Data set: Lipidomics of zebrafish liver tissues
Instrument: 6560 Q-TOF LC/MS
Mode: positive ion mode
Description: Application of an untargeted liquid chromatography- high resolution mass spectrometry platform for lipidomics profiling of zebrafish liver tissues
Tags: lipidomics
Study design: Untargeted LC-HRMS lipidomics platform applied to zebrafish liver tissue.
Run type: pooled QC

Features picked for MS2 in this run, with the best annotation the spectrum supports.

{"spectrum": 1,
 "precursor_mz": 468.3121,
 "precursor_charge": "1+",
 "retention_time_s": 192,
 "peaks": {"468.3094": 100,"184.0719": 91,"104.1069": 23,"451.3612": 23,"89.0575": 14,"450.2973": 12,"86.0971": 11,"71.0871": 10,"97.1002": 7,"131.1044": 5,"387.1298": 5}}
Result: Lipid: LPC 14:0 (C22H46NO7P, [M+H]+). Branching and the place of the chain on the backbone are not determined.
Fragment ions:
  m/z 468.3094 precursor
  m/z 450.2973 C22H45NO6P+ (loss of H2O)
  m/z 184.0719 C5H15NO4P+
  m/z 104.1069 C5H14NO+
  m/z 97.1002 C7H13+
  m/z 86.0971 C5H12N+

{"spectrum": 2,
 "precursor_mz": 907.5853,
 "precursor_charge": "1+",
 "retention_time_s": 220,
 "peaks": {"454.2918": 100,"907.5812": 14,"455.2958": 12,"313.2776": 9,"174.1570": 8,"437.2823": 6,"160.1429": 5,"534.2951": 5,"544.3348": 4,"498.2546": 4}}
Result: The ion is C42H89N2O14P2+. Confidence 1.00.
Fragment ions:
  m/z 907.5812 precursor
  m/z 534.2951 C22H50NO9P2+

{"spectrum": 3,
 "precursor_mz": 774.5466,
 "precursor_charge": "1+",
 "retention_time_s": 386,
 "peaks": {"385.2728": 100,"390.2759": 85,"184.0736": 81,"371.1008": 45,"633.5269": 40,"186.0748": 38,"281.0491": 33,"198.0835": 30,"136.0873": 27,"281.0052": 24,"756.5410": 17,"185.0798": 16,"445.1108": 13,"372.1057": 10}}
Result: The ion is C45H77NO7P+. Confidence 0.99.
Fragment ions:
  m/z 633.5269 C43H69O3+
  m/z 390.2759 C20H41NO4P+
  m/z 186.0748 C8H12NO4+
  m/z 184.0736 C5H15NO4P+
  m/z 136.0873 C9H12O+•

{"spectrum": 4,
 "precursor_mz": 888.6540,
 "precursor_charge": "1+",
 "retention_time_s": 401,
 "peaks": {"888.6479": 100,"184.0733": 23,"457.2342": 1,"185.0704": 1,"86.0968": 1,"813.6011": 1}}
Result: Fragments are those of a phosphatidylcholine. Mass fits PC 44:7, C52H90NO8P, as [M+H]+.
Fragment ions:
  m/z 888.6479 precursor
  m/z 184.0733 C5H15NO4P+
  m/z 86.0968 C5H12N+
